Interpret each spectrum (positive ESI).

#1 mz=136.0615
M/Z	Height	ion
76.006	66
66.017	270
65.012	999	C3HN2+ loss of C2H5N3
55.934	392
55.029	499	C2H3N2+ loss of C3H3N3
53.036	119
53.011	185
52.017	53	C3H2N+ loss of C2H4N4
What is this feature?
Composition C5H6N5+; not identified further. Possibly formed in the source. (p = 1.00). Eluted at 32 s.

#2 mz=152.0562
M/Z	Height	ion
81.028	90
77.038	105
68.023	157
65.013	133	C3HN2+ loss of C2H5N3O
58.064	50
55.934	57
55.028	145	C2H3N2+ loss of C3H3N3O
54.014	230
53.013	999	C2HN2+ loss of C3H5N3O
What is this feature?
Composition C5H6N5O+; not identified further. (p = 1.00). Eluted at 27 s.

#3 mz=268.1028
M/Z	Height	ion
136.063	232
120.034	108
119.033	999	C4H7O4+ loss of C6H7N5
117.067	51
109.051	245
108.006	58
94.040	113
92.024	930	C4H2N3+ loss of C6H12N2O4
85.984	78
77.011	93
71.010	155
67.068	33
67.030	334	C3H3N2+
65.011	73
55.030	309	C2H3N2+
55.015	56
Which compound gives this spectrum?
[M+H]+ of C10H13N5O4. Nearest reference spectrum Adenosine, Nc1ncnc2c1ncn2C1OC(CO)C(O)C1O; the fit is partial, so an isomer is as likely. Belongs to Nucleosides, nucleotides, and analogues / Purine nucleosides. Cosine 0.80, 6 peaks. Eluted at 29 s.

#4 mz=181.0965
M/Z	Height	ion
153.057	22
93.057	46
77.041	52
70.064	999	C4H8N+ loss of C5H5NO2
56.046	46
55.041	29
54.035	108	C3H4N+ loss of C6H9NO2
53.036	97
51.024	89	C4H3+ loss of C5H10N2O2
Annotation?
Composition C9H13N2O2+; not identified further. (p = 0.99). Eluted at 34 s.

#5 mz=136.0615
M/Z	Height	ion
81.932	225
77.011	81
68.031	91
67.011	87
66.018	190
65.012	999	C3HN2+ loss of C2H5N3
55.028	142	C2H3N2+ loss of C3H3N3
53.013	278	C2HN2+ loss of C3H5N3
Identity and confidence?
Composition C5H6N5+; not identified further. (p = 1.00). Eluted at 69 s.

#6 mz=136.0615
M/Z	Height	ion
66.020	273
65.012	999	C3HN2+ loss of C2H5N3
63.020	285
55.935	344
55.028	366	C2H3N2+ loss of C3H3N3
53.012	230	C2HN2+ loss of C3H5N3
What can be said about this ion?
Composition C5H6N5+; not identified further. (p = 1.00). Eluted at 69 s.

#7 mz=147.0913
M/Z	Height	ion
132.065	46
131.056	75
104.047	123
91.052	38
89.037	76	C7H5+ loss of C2H6N2
88.017	36
78.031	54
77.038	427	C6H5+ loss of C3H6N2
75.021	37
74.016	76
65.039	133	C5H5+ loss of C4H6N2
65.011	51
63.021	37
53.038	25
52.030	67
52.018	28
51.022	999	C4H3+ loss of C5H8N2
50.013	53
Identity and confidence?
Composition C9H11N2+; not identified further. (p = 1.00). Eluted at 70 s.

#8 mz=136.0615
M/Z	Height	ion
67.029	130	C3H3N2+ loss of C2H3N3
66.022	126
65.013	999	C3HN2+ loss of C2H5N3
55.935	50
55.028	102	C2H3N2+ loss of C3H3N3
53.039	97
53.013	158	C2HN2+ loss of C3H5N3
53.003	47
Which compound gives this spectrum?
Composition C5H6N5+; not identified further. (p = 1.00). Eluted at 33 s.

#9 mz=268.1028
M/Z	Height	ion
141.054	23
136.065	39
120.036	56
119.033	999
109.053	24
107.053	37
94.041	56
93.027	62
92.023	336	C4H2N3+ loss of C6H12N2O4
82.036	83
80.050	25
77.011	60
71.012	24	C3H3O2+ loss of C7H11N5O2
68.967	23
67.029	270	C3H3N2+
66.044	44
65.014	27	C3HN2+
64.968	43
57.036	118
55.028	111	C2H3N2+
Which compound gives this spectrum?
C10H13N5O4, [M+H]+: Adenosine or an isomer (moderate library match). Nc1ncnc2c1ncn2C1OC(CO)C(O)C1O. Belongs to Purine nucleosides. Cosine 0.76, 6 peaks. Eluted at 29 s.

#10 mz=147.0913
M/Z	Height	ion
132.063	24
131.060	45	C8H7N2+ loss of CH4
129.039	23
114.031	31
105.043	20
104.048	148	C7H6N+ loss of C2H5N
103.044	20
102.029	37
101.036	26
92.058	30
89.039	31
78.041	146
77.038	999	C6H5+ loss of C3H6N2
76.030	67
75.022	21
67.037	25
67.028	43	C3H3N2+ loss of C6H8
65.039	165	C5H5+ loss of C4H6N2
65.011	162
64.031	59
63.022	138	C5H3+ loss of C4H8N2
54.041	34
53.036	85
53.025	28
52.028	103
51.075	29
51.022	749	C4H3+ loss of C5H8N2
50.014	111
Annotation?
Composition C9H11N2+; not identified further. (p = 1.00). Eluted at 69 s.

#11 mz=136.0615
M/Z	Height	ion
79.040	258
76.004	190
67.039	134
66.019	999
65.012	409	C3HN2+ loss of C2H5N3
55.028	874	C2H3N2+ loss of C3H3N3
53.014	51
53.002	195
51.010	225
50.013	140
Annotation?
Composition C5H6N5+; not identified further. (p = 1.00). Eluted at 69 s.

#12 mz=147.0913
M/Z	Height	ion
131.031	95
105.026	21
104.025	285
102.006	61
90.018	59
89.018	22
80.029	52
78.014	28
77.021	372
76.001	33
75.004	35
65.022	75
64.014	58
63.010	91
61.994	26
53.024	26
52.020	86
51.011	999
50.004	147	C3N+ loss of C6H11N
Best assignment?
Composition C9H11N2+; not identified further. This ion alone may not settle the call. (p = 0.93). Eluted at 57 s.

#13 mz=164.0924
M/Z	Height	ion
107.062	76
96.059	194
94.036	81
93.032	221
89.036	71
82.050	110
82.037	105
81.043	75	C4H5N2+ loss of C3H5N3
79.027	740	C4H3N2+ loss of C3H7N3
78.033	207	C5H4N+ loss of C2H6N4
67.027	333
66.041	179
66.021	999
54.032	60
54.020	95
53.013	131	C2HN2+ loss of C5H9N3
52.018	211	C3H2N+ loss of C4H8N4
51.022	221	C4H3+ loss of C3H7N5
Best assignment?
Likely formula C7H9N5 ([M+H]+, ion C7H10N5+). (p = 0.96). Eluted at 41 s.
Structure candidates, most likely first: 6-dimethylaminopurine, CN(C)c1ncnc2nc[nH]c12 as [M+H]+ (0.39); 3-ethyl-[1,2,4]triazolo[4,3-b]pyridazin-8-amine, CCc1nnc2c(N)ccnn12 as [M+H]+ (0.07); 3,9-dimethyladenine, Cn1cnc2c(N)nc[n+](C)c21 as [M]+ (0.06); not listed (0.48)

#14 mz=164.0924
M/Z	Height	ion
81.045	159	C4H5N2+ loss of C3H5N3
81.031	141
80.049	130	C5H6N+ loss of C2H4N4
80.023	165	C3H2N3+ loss of C4H8N2
68.011	120
66.022	999
65.012	263	C3HN2+ loss of C4H9N3
64.017	122	C4H2N+ loss of C3H8N4
56.049	136	C3H6N+ loss of C4H4N4
55.043	98
55.013	94
54.032	107
54.022	295
53.038	67	C4H5+ loss of C3H5N5
53.023	213
52.017	296	C3H2N+ loss of C4H8N4
What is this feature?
Likely formula C7H9N5 ([M+H]+, ion C7H10N5+). (p = 0.79). Eluted at 38 s.
Structure candidates for C7H10N5 [M]+, most likely first: 3,9-dimethyladenine, Cn1cnc2c(N)nc[n+](C)c21 (0.12); 1,8-dimethyl-7H-purin-1-ium-6-amine, Cc1nc2nc[n+](C)c(N)c2[nH]1 (0.03); not listed (0.85)

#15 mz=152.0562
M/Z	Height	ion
80.022	168
68.025	373
67.012	199
66.010	48
55.030	75	C2H3N2+ loss of C3H3N3O
53.038	403
53.012	999	C2HN2+ loss of C3H5N3O
Identity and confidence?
Composition C5H6N5O+; not identified further. (p = 1.00). Eluted at 25 s.

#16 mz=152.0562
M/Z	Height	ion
81.022	100
81.003	125
80.025	78
69.011	284
68.024	482
66.021	134
65.993	24
65.019	35
55.937	76
55.030	425	C2H3N2+ loss of C3H3N3O
53.013	999	C2HN2+ loss of C3H5N3O
52.025	88
51.020	27
What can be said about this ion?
Composition C5H6N5O+; not identified further. (p = 1.00). Eluted at 28 s.

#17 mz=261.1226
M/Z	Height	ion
230.756	25
137.067	29
117.056	22
115.056	21
108.050	23
107.048	267	C7H7O+ loss of C7H10N2O2
103.052	29
97.078	33
96.049	56
94.063	43
92.054	40
91.053	240	C7H7+ loss of C7H10N2O3
80.061	41
79.055	67	C6H7+ loss of C8H10N2O3
78.040	22
77.038	999	C6H5+ loss of C8H12N2O3
75.019	22
71.069	35
70.065	412	C4H8N+ loss of C10H9NO3
68.048	62	C4H6N+ loss of C10H11NO3
65.038	114	C5H5+ loss of C9H12N2O3
57.020	32
55.018	70	C3H3O+
53.036	124
51.023	123	C4H3+
Best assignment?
[M+H]+ of C14H16N2O3: cyclo(tyrosyl-prolyl), O=C1NC(Cc2ccc(O)cc2)C(=O)N2CCCC12, or an isomer much like it. Class: Carboxylic acids and derivatives. (p = 0.91). Eluted at 58 s.
Structure candidates for C14H16N2O3 [M+H]+, most likely first: cyclo(tyrosyl-prolyl), O=C1NC(Cc2ccc(O)cc2)C(=O)N2CCCC12 (0.91); not listed (0.09)

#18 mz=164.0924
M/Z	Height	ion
94.041	177	C4H4N3+ loss of C3H6N2
93.030	210
92.023	140	C4H2N3+ loss of C3H8N2
81.028	80
80.033	134
79.028	323	C4H3N2+ loss of C3H7N3
77.011	26
72.938	48
69.043	223
67.028	783	C3H3N2+ loss of C4H7N3
66.035	182
66.021	999
65.016	88
55.028	64	C2H3N2+ loss of C5H7N3
53.033	169
53.014	429	C2HN2+ loss of C5H9N3
52.018	523	C3H2N+ loss of C4H8N4
51.008	89
Best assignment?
Likely formula C7H9N5 ([M+H]+, ion C7H10N5+). (p = 0.95). Eluted at 36 s.
Structure candidates for C7H9N5 [M+H]+, most likely first: 6-dimethylaminopurine, CN(C)c1ncnc2nc[nH]c12 (0.44); N,N-dimethylpurin-4-amine, CN(C)C12N=CN=CC1=NC=N2 (0.05); not listed (0.51)

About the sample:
Organism: Antarctic bacteria
MS platform: Agilent QTOF
Study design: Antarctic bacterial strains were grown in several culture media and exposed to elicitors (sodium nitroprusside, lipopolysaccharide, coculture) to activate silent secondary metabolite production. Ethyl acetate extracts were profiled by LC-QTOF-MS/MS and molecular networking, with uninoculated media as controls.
Medium: IMA
Treatment: lipopolysaccharide (LPS)
Title: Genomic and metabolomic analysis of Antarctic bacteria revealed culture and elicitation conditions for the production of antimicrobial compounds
Keywords: Metabolome, Antarctic, Bacteria
